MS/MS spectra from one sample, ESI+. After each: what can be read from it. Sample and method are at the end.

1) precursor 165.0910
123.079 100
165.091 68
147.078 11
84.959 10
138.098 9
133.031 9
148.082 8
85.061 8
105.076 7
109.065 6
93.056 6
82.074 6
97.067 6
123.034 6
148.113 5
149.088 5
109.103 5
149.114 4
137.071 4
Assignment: The ion is C10H13O2+. It comes off at 77 s.
Peak assignments: m/z 165.091 precursor | m/z 123.079 C8H11O+ (loss of C2H2O) | m/z 109.065 C7H9O+ (loss of C3H4O)

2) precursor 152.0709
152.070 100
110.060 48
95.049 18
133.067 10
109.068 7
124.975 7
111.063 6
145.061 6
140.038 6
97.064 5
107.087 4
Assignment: Ion C8H10NO2+, likely [M+H]+ of C8H9NO2; structure open. It comes off at 34 s.
Peak assignments: m/z 152.070 precursor | m/z 110.060 C6H8NO+ (loss of C2H2O) | m/z 97.064 C6H9O+ (loss of C2HNO) | m/z 95.049 C6H7O+ (loss of C2H3NO)
Candidates for C8H9NO2 [M+H]+, with the chance of each: Acetaminophen, CC(=O)Nc1ccc(O)cc1, p=0.11 | 1H-azepin-4-yl acetate, CC(=O)OC1=CC=CNC=C1, p=0.03 | other, p=0.86

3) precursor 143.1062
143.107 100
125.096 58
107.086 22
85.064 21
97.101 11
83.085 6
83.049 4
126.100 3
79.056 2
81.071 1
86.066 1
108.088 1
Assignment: The ion is C8H15O2+. It comes off at 55 s.
Peak assignments: m/z 143.107 precursor | m/z 125.096 C8H13O+ (loss of H2O) | m/z 107.086 C8H11+ (loss of 2 H2O) | m/z 97.101 C7H13+ (loss of CH2O2) | m/z 85.064 C5H9O+ (loss of C3H6O) | m/z 83.085 C6H11+ (loss of C2H4O2) | m/z 83.049 C5H7O+ (loss of C3H8O)

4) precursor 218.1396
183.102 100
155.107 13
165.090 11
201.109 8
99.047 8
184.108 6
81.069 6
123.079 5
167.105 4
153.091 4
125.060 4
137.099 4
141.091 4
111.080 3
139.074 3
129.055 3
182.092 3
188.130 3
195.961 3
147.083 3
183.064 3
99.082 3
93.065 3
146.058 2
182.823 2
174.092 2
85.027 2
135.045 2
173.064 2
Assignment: Ion C10H20NO4+, likely [M+NH4]+ of C10H16O4; structure open. It comes off at 78 s.
Peak assignments: m/z 183.102 C10H15O3+ (loss of H2O + NH3) | m/z 165.090 C10H13O2+ (loss of 2 H2O + NH3) | m/z 155.107 C9H15O2+ (loss of CH5NO2) | m/z 81.069 C6H9+
Candidates for C10H16O4 [M+NH4]+, with the chance of each: 6,9-dioxo-decanoic acid, CC(=O)CCC(=O)CCCCC(=O)O, p=0.32 | 2-[1-(carboxymethyl)cyclohexyl]acetic acid, O=C(O)CC1(CC(=O)O)CCCCC1, p=0.05 | other, p=0.63

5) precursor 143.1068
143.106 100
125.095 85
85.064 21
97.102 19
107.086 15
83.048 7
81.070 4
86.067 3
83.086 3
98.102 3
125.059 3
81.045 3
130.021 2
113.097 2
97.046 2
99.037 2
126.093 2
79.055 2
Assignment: Ion C8H15O2+, likely [M+H]+ of C8H14O2; structure open. It comes off at 46 s.
Peak assignments: m/z 143.106 precursor | m/z 125.095 C8H13O+ (loss of H2O) | m/z 107.086 C8H11+ (loss of 2 H2O) | m/z 97.102 C7H13+ (loss of CH2O2) | m/z 85.064 C5H9O+ (loss of C3H6O) | m/z 83.048 C5H7O+ (loss of C3H8O) | m/z 81.070 C6H9+ (loss of C2H6O2)
